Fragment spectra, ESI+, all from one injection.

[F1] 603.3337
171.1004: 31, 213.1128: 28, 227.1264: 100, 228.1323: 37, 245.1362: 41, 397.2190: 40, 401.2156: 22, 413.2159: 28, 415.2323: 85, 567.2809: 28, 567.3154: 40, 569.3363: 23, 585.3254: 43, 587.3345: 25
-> Not annotated. It comes off at 296 s.

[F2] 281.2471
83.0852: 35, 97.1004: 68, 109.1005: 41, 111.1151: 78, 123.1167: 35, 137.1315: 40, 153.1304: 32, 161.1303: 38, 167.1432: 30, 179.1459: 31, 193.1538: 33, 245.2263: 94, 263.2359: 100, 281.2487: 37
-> Composition C18H33O2+; not identified further. It comes off at 387 s.
Peak formulas, by exact mass: 281.2487 C18H33O2+ precursor; 263.2359 C18H31O+ (loss of H2O); 245.2263 C18H29+ (loss of 2 H2O); 167.1432 C11H19O+; 137.1315 C10H17+; 123.1167 C9H15+; 109.1005 C8H13+; 97.1004 C7H13+; 83.0852 C6H11+

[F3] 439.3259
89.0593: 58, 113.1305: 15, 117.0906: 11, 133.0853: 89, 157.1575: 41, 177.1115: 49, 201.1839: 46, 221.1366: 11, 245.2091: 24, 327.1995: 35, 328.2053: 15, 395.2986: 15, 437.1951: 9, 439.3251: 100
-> C22H47O8+; most likely C22H46O8 as [M+H]+. No structure assigned. Likely class: Organooxygen compounds. It comes off at 332 s.
Ranked candidates for C22H46O8 [M+H]+: CCCCCCCCOCCOCCOCCOCCOCCOCCOCCO (27%); something else (73%)
Peak formulas, by exact mass: 439.3251 C22H47O8+ precursor; 395.2986 C20H43O7+ (loss of C2H4O); 327.1995 C14H31O8+; 201.1839 C12H25O2+; 177.1115 C8H17O4+; 133.0853 C6H13O3+; 117.0906 C6H13O2+; 89.0593 C4H9O2+

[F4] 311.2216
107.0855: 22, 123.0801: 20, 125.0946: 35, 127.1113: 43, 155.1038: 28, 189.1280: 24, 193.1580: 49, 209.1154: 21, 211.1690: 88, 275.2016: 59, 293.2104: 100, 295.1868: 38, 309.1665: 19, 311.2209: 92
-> Composition C18H31O4+; not identified further. It comes off at 245 s.
Peak formulas, by exact mass: 311.2209 C18H31O4+ precursor; 293.2104 C18H29O3+ (loss of H2O); 275.2016 C18H27O2+ (loss of 2 H2O); 211.1690 C13H23O2+; 193.1580 C13H21O+; 127.1113 C8H15O+; 123.0801 C8H11O+; 107.0855 C8H11+

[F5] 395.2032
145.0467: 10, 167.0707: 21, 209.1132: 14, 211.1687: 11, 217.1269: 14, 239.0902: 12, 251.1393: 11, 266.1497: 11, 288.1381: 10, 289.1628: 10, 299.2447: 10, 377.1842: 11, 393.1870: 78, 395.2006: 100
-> No confident match or formula. It comes off at 188 s.

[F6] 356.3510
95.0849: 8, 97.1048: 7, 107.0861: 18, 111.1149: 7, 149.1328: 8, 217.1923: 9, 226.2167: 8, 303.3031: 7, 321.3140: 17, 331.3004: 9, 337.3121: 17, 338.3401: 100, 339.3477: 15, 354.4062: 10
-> Composition C22H46NO2+; not identified further. It comes off at 449 s.
Peak formulas, by exact mass: 338.3401 C22H44NO+ (loss of H2O); 321.3140 C22H41O+ (loss of H2O + NH3); 303.3031 C22H39+ (loss of 2 H2O + NH3); 226.2167 C14H28NO+; 149.1328 C11H17+; 107.0861 C8H11+; 95.0849 C7H11+

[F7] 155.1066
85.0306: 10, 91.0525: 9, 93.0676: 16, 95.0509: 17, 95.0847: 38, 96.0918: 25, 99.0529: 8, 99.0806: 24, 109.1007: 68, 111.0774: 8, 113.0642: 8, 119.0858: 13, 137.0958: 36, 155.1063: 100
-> Composition C9H15O2+; not identified further. It comes off at 211 s.
Ranked candidates for C9H14O2 [M+H]+: Octahydrocoumarin, trans-(-)-, O=C1CCC2CCCCC2O1 (6%); Boschnialactone, CC1CCC2CC(=O)OCC12 (3%); CCCCC1C=CCC(=O)O1 (in silico) (3%); 6-but-3-enyloxan-2-one, C=CCCC1CCCC(=O)O1 (3%); something else (85%)
Peak formulas, by exact mass: 155.1063 C9H15O2+ precursor; 137.0958 C9H13O+ (loss of H2O); 119.0858 C9H11+ (loss of 2 H2O); 109.1007 C8H13+ (loss of CH2O2); 99.0806 C6H11O+ (loss of C3H4O); 95.0847 C7H11+ (loss of C2H4O2)

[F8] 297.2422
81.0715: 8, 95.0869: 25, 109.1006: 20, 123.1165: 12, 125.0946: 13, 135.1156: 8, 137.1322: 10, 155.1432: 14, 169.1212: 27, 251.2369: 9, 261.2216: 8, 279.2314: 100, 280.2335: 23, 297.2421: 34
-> Composition C18H33O3+; not identified further. It comes off at 397 s.
Peak formulas, by exact mass: 297.2421 C18H33O3+ precursor; 279.2314 C18H31O2+ (loss of H2O); 261.2216 C18H29O+ (loss of 2 H2O); 251.2369 C17H31O+ (loss of CH2O2); 169.1212 C10H17O2+; 155.1432 C10H19O+; 137.1322 C10H17+; 123.1165 C9H15+; 109.1006 C8H13+

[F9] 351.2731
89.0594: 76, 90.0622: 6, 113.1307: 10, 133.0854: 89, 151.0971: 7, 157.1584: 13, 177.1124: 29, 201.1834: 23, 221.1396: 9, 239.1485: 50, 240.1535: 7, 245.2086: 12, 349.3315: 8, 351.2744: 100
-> C18H39O6+; most likely C18H38O6 as [M+H]+. No structure assigned. Likely class: Organooxygen compounds. It comes off at 325 s.
Ranked candidates for C18H38O6 [M+H]+: 3,6,9,12,15-Pentaoxatricosan-1-ol, CCCCCCCCOCCOCCOCCOCCOCCO (27%); something else (73%)
Peak formulas, by exact mass: 351.2744 C18H39O6+ precursor; 239.1485 C10H23O6+; 221.1396 C10H21O5+; 177.1124 C8H17O4+; 157.1584 C10H21O+; 151.0971 C6H15O4+; 133.0854 C6H13O3+; 89.0594 C4H9O2+

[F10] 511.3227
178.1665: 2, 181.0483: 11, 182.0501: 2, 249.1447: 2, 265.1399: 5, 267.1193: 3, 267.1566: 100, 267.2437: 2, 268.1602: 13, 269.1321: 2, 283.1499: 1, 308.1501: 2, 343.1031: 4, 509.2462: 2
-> Composition C26H48NaO8+; not identified further. It comes off at 197 s.
Peak formulas, by exact mass: 267.1566 C13H24NaO4+; 265.1399 C13H22NaO4+; 181.0483 C7H10NaO4+

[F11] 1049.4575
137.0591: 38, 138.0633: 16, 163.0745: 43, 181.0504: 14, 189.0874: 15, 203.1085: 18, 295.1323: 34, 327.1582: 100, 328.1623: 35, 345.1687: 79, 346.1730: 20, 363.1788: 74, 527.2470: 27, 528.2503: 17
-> Composition C52H73O22+; not identified further. Likely class: Lignan glycosides. It comes off at 200 s.
Ranked candidates for C26H36O11 [2M+H]+: Secoisolariciresinol monoglucoside, COc1cc(CC(CO)C(COC2OC(CO)C(O)C(O)C2O)Cc2ccc(O)c(OC)c2)ccc1O (30%); COc1cc(CC(CO)C(CO)Cc2ccc(OC3OC(CO)C(O)C(O)C3O)c(OC)c2)ccc1O (5%); something else (65%)
Peak formulas, by exact mass: 363.1788 C20H27O6+; 345.1687 C20H25O5+; 327.1582 C20H23O4+; 295.1323 C19H19O3+; 181.0504 C9H9O4+; 163.0745 C10H11O2+; 137.0591 C8H9O2+

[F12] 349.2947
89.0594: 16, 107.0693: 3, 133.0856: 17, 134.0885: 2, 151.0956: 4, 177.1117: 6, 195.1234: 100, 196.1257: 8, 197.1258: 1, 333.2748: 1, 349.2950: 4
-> C19H41O5+; most likely C19H40O5 as [M+H]+. No structure assigned. Likely class: Organooxygen compounds. It comes off at 389 s.
Ranked candidates for C19H40O5 [M+H]+: 2-[2-[2-(2-undecoxyethoxy)ethoxy]ethoxy]ethanol, CCCCCCCCCCCOCCOCCOCCOCCO (7%); 2-[2-[2-(2-undecan-2-yloxyethoxy)ethoxy]ethoxy]ethanol, CCCCCCCCCC(C)OCCOCCOCCOCCO (6%); something else (87%)
Peak formulas, by exact mass: 349.2950 C19H41O5+ precursor; 195.1234 C8H19O5+; 151.0956 C6H15O4+

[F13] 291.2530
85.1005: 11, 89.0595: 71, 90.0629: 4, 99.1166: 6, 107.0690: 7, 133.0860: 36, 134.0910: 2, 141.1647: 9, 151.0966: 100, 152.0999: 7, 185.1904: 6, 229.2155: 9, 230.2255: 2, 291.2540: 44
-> C16H35O4+; most likely C16H34O4 as [M+H]+. No structure assigned. It comes off at 369 s.
Ranked candidates for C16H34O4 [M+H]+: 2-[2-(2-decoxyethoxy)ethoxy]ethanol, CCCCCCCCCCOCCOCCOCCO (30%); 2-[2-[2-(8-methylnonoxy)ethoxy]ethoxy]ethanol, CC(C)CCCCCCCOCCOCCOCCO (16%); 2-[2-[2-(7-methylnonoxy)ethoxy]ethoxy]ethanol, CCC(C)CCCCCCOCCOCCOCCO (6%); 2-[2-[2-(3-methylnonoxy)ethoxy]ethoxy]ethanol, CCCCCCC(C)CCOCCOCCOCCO (6%); something else (42%)
Peak formulas, by exact mass: 291.2540 C16H35O4+ precursor; 229.2155 C14H29O2+ (loss of C2H6O2); 185.1904 C12H25O+; 151.0966 C6H15O4+; 141.1647 C10H21+; 99.1166 C7H15+; 85.1005 C6H13+

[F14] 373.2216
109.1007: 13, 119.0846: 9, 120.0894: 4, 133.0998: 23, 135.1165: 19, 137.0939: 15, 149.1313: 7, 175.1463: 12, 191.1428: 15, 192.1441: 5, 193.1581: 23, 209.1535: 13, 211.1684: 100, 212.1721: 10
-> Composition C19H33O7+; not identified further. Likely class: Fatty Acyls. It comes off at 187 s.
Peak formulas, by exact mass: 211.1684 C13H23O2+; 209.1535 C13H21O2+; 193.1581 C13H21O+; 191.1428 C13H19O+; 135.1165 C10H15+; 119.0846 C9H11+; 109.1007 C8H13+

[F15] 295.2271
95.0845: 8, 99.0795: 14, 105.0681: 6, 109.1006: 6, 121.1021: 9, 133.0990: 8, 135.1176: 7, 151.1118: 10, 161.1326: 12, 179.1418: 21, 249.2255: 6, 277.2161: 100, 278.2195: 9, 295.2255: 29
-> Composition C18H31O3+; not identified further. It comes off at 384 s.
Peak formulas, by exact mass: 295.2255 C18H31O3+ precursor; 277.2161 C18H29O2+ (loss of H2O); 161.1326 C12H17+; 151.1118 C10H15O+; 135.1176 C10H15+; 121.1021 C9H13+; 109.1006 C8H13+; 99.0795 C6H11O+; 95.0845 C7H11+

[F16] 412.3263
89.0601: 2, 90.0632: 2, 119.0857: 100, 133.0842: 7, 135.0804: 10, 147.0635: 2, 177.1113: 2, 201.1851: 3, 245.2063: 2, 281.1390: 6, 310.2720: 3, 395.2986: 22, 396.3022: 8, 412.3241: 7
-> C20H46NO7+; most likely C20H42O7 as [M+NH4]+. No structure assigned. Likely class: Organooxygen compounds. It comes off at 330 s.
Ranked candidates for C20H42O7 [M+NH4]+: CCCCCCCCOCCOCCOCCOCCOCCOCCO (47%); something else (53%)
Peak formulas, by exact mass: 412.3241 C20H46NO7+ precursor; 395.2986 C20H43O7+ (loss of NH3); 135.0804 C9H11O+; 119.0857 C9H11+

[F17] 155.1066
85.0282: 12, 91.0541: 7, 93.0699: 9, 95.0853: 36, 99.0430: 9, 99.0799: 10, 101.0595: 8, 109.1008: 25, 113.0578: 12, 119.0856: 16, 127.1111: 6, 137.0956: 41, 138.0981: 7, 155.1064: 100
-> Composition C9H15O2+; not identified further. It comes off at 233 s.
Peak formulas, by exact mass: 155.1064 C9H15O2+ precursor; 137.0956 C9H13O+ (loss of H2O); 127.1111 C8H15O+ (loss of CO); 119.0856 C9H11+ (loss of 2 H2O); 109.1008 C8H13+ (loss of CH2O2); 101.0595 C5H9O2+ (loss of C4H6); 99.0799 C6H11O+ (loss of C3H4O); 99.0430 C5H7O2+ (loss of C4H8); 95.0853 C7H11+ (loss of C2H4O2); 93.0699 C7H9+ (loss of C2H6O2); 91.0541 C7H7+ (loss of C2H8O2); 85.0282 C4H5O2+ (loss of C5H10)

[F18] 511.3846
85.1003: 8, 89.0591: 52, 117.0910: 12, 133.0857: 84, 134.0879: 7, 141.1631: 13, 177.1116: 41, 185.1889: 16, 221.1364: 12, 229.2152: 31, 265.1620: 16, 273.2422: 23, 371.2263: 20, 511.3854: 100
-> C26H55O9+; most likely C26H54O9 as [M+H]+. No structure assigned. It comes off at 377 s.
Ranked candidates for C26H54O9 [M+H]+: CCCCCCCCCCOCCOCCOCCOCCOCCOCCOCCOCCO (27%); something else (73%)
Peak formulas, by exact mass: 511.3854 C26H55O9+ precursor; 371.2263 C16H35O9+; 273.2422 C16H33O3+; 229.2152 C14H29O2+; 185.1889 C12H25O+; 177.1116 C8H17O4+; 141.1631 C10H21+; 133.0857 C6H13O3+; 117.0910 C6H13O2+; 89.0591 C4H9O2+; 85.1003 C6H13+

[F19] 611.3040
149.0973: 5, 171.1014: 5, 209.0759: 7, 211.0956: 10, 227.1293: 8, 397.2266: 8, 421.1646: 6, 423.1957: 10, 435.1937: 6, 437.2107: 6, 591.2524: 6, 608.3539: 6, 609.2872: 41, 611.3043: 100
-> Unknown. It comes off at 311 s.

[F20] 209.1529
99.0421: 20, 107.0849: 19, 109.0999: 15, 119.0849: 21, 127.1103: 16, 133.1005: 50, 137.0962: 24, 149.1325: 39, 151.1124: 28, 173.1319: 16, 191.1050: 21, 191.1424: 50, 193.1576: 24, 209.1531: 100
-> Composition C13H21O2+; not identified further. It comes off at 198 s.
Peak formulas, by exact mass: 209.1531 C13H21O2+ precursor; 191.1424 C13H19O+ (loss of H2O); 173.1319 C13H17+ (loss of 2 H2O); 151.1124 C10H15O+ (loss of C3H6O); 149.1325 C11H17+ (loss of C2H4O2); 137.0962 C9H13O+ (loss of C4H8O); 133.1005 C10H13+ (loss of C3H8O2); 119.0849 C9H11+ (loss of C4H10O2); 107.0849 C8H11+

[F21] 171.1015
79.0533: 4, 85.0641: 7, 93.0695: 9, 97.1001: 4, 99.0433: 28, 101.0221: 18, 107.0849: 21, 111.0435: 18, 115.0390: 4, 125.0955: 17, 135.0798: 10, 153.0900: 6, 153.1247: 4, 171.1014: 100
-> Composition C9H15O3+; not identified further. May be an in-source fragment. It comes off at 260 s.
Peak formulas, by exact mass: 171.1014 C9H15O3+ precursor; 153.0900 C9H13O2+ (loss of H2O); 135.0798 C9H11O+ (loss of 2 H2O); 125.0955 C8H13O+ (loss of CH2O2); 115.0390 C5H7O3+ (loss of C4H8); 111.0435 C6H7O2+ (loss of C3H8O); 107.0849 C8H11+ (loss of CH2O2 + H2O); 99.0433 C5H7O2+ (loss of C4H8O); 97.1001 C7H13+ (loss of C2H2O3); 93.0695 C7H9+ (loss of C2H6O3); 85.0641 C5H9O+ (loss of C4H6O2); 79.0533 C6H7+ (loss of C3H8O3)

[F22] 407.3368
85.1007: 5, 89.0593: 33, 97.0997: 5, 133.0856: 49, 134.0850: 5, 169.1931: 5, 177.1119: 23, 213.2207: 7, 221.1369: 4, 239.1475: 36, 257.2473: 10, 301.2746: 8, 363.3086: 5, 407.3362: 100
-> Tentative: Laureth-5 (C22H46O6, [M+H]+), CCCCCCCCCCCCOCCOCCOCCOCCOCCO, or a close isomer. The spectrum does not place double bonds or branches. It comes off at 419 s.
Peak formulas, by exact mass: 407.3362 C22H47O6+ precursor; 239.1475 C10H23O6+; 85.1007 C6H13+

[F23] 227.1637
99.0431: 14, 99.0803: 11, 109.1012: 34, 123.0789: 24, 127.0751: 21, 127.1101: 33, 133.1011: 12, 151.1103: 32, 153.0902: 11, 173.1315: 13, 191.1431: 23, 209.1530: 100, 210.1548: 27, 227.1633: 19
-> C13H23O3+; most likely C13H22O3 as [M+H]+. No structure assigned. It comes off at 178 s.
Peak formulas, by exact mass: 227.1633 C13H23O3+ precursor; 209.1530 C13H21O2+ (loss of H2O); 191.1431 C13H19O+ (loss of 2 H2O); 173.1315 C13H17+ (loss of 3 H2O); 153.0902 C9H13O2+ (loss of C4H10O); 133.1011 C10H13+ (loss of C3H10O3); 127.0751 C7H11O2+; 109.1012 C8H13+; 99.0803 C6H11O+; 99.0431 C5H7O2+

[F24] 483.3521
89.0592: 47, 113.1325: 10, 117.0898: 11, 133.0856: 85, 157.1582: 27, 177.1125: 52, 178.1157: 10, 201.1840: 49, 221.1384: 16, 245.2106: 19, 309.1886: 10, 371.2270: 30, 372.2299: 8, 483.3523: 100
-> C24H51O9+; most likely C24H50O9 as [M+H]+. No structure assigned. Likely class: Organooxygen compounds. It comes off at 330 s.
Ranked candidates for C24H50O9 [M+H]+: CCCCCCCCOCCOCCOCCOCCOCCOCCOCCOCCO (27%); something else (73%)
Peak formulas, by exact mass: 483.3523 C24H51O9+ precursor; 371.2270 C16H35O9+; 245.2106 C14H29O3+; 221.1384 C10H21O5+; 201.1840 C12H25O2+; 177.1125 C8H17O4+; 157.1582 C10H21O+; 133.0856 C6H13O3+; 113.1325 C8H17+; 89.0592 C4H9O2+

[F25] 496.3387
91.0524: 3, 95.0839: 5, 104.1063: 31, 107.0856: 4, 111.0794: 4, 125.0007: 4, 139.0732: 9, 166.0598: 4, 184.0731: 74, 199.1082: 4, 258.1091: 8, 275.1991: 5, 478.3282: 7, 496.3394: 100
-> [M+H]+ of LPC 16:0, C24H50NO7P (rule-based lipid annotation). It comes off at 367 s.
Peak formulas, by exact mass: 496.3394 C24H51NO7P+ precursor; 478.3282 C24H49NO6P+ (loss of H2O); 258.1091 C8H21NO6P+; 199.1082 C7H20O4P+; 184.0731 C5H15NO4P+; 125.0007 C2H6O4P+; 111.0794 C7H11O+; 107.0856 C8H11+; 104.1063 C5H14NO+

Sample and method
Listed for the study as a whole: Homo sapiens, environmental samples
Mass spectrometer: maXis
Preparation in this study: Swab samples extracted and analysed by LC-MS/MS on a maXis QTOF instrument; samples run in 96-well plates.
Material: house floor surface
Data set: Amazon skin and environmental samples
Keywords: Amazon, skin, environment
